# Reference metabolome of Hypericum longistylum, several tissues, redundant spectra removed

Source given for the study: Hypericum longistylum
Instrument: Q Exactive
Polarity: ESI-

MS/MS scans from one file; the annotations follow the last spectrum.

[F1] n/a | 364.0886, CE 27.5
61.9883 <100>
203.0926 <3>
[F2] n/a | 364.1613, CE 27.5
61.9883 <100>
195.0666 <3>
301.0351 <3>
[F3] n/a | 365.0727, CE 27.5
57.0344 <7> [C3H5O-]
59.0139 <6> [C2H3O2-]
71.0139 <26> [C3H3O2-]
73.0295 <7> [C3H5O2-]
83.0140 <5> [C4H3O2-]
85.0296 <12> [C4H5O2-]
93.0348 <8> [C6H5O-]
96.9605 <6>
99.0090 <26> [C4H3O3-]
111.0090 <18> [C5H3O3-]
111.0453 <5> [C6H7O2-]
112.9884 <74> [C4HO4-]
120.9966 <10>
129.0196 <8> [C5H5O4-]
142.9990 <39> [C5H3O5-]
173.0094 <45> [C6H5O6-]
173.0451 <13> [C7H9O5-]
191.0564 <100> [C7H11O6-]
[F4] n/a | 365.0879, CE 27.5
59.0138 <3>
96.9601 <2>
158.0375 <15> [C10H6O2-•]
159.0455 <7> [C10H7O2-]
201.0555 <3> [C12H9O3-]
202.0273 <100> [C11H6O4-•]
203.0320 <9>
213.0559 <2> [C13H9O3-]
275.0562 <2>
365.0880 <52> [C17H17O9- precursor]
[F5] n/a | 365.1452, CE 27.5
57.0345 <2>
59.0138 <12> [C2H3O2-]
61.9884 <6>
71.0139 <12> [C3H3O2-]
72.9931 <4> [C2HO3-]
75.0088 <14> [C2H3O3-]
85.0296 <15> [C4H5O2-]
87.0088 <6> [C3H3O3-]
89.0244 <3>
95.0139 <5> [C5H3O2-]
99.0090 <8> [C4H3O3-]
113.0247 <21> [C5H5O3-]
115.0766 <100> [C6H11O2-]
116.0800 <4>
175.0249 <2>
249.0615 <16> [C9H13O8-]
347.1366 <3>
365.1453 <79> [C15H25O10- precursor]
[F6] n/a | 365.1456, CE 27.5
59.0138 <81> [C2H3O2-]
61.9884 <5>
71.0139 <23> [C3H3O2-]
72.9931 <5> [C2HO3-]
75.0088 <17> [C2H3O3-]
85.0297 <19> [C4H5O2-]
87.0088 <9> [C3H3O3-]
89.0246 <10> [C3H5O3-]
95.0140 <5> [C5H3O2-]
99.0090 <10> [C4H3O3-]
101.0247 <9> [C4H5O3-]
113.0247 <25> [C5H5O3-]
115.0767 <100> [C6H11O2-]
161.0456 <9> [C6H9O5-]
249.0616 <16> [C9H13O8-]
305.1151 <6>
305.1605 <11>
365.1456 <85> [C15H25O10- precursor]
[F7] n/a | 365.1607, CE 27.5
59.0138 <5> [C2H3O2-]
85.0660 <16> [C5H9O-]
111.0454 <80> [C6H7O2-]
113.0609 <8> [C6H9O2-]
123.0815 <6> [C8H11O-]
125.0245 <10> [C6H5O3-]
139.0403 <7> [C7H7O3-]
177.0561 <5> [C10H9O3-]
194.0583 <6>
195.0664 <100> [C10H11O4-]
196.0699 <6>
209.0820 <62> [C11H13O4-]
231.1756 <5> [C16H23O-]
234.0899 <5>
303.1598 <10> [C18H23O4-]
321.1709 <46> [C18H25O5-]
347.1856 <6>
365.1589 <24> [C19H25O7- precursor]
[F8] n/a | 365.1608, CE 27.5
55.0188 <2>
59.0138 <2>
81.0347 <1>
83.0139 <69> [C4H3O2-]
84.0174 <2>
87.0451 <2>
95.0502 <2>
106.0427 <1>
111.0453 <13> [C6H7O2-]
121.0662 <8> [C8H9O-]
149.0610 <4> [C9H9O2-]
177.0558 <10> [C10H9O3-]
181.0506 <2>
195.0668 <3> [C10H11O4-]
196.0376 <3>
241.1599 <3> [C17H21O-]
321.1705 <1>
365.1604 <100> [C19H25O7- precursor]

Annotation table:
F1 (364.0886): Formula only (level 4): ion C13H18NO11-; adduct uncertain.
F2 (364.1613): Precursor ion composition C15H26NO9-; no structure assigned.
F3 (365.0727): Ion formula C13H17O12-; adduct and structure open. Confidence 0.99.
F4 (365.0879): Neutral formula C17H18O9 ([M-H]-); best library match 1-hydroxy-4-[(2S,3R,4S,5S,6R)-3,4,5-trihydroxy-6-(hydroxymethyl)oxan-2-yl]oxynaphthalene-2-carboxylic acid, SMILES O=C(O)c1cc(OC2OC(CO)C(O)C(O)C2O)c2ccccc2c1O. Isomers are not excluded.
F5 (365.1452): C15H25O10-; most likely C15H26O10 as [M-H]-. No structure assigned. Class: Fatty Acyls.
F6 (365.1456): C15H25O10-; most likely C15H26O10 as [M-H]-. No structure assigned. Class: Fatty Acyls. Confidence 0.97.
F7 (365.1607): C19H25O7-; most likely C19H26O7 as [M-H]-. No structure assigned.
F8 (365.1608): Tentative composition C19H25O7-. Confidence 0.85.
Ranked candidates for C19H26O7 [M-H]-: CC(=O)CC1(O)C(=O)OC2C3OC3(C)CCC=C(C)CC(OC(C)=O)C21 (0.14) | something else (0.86)
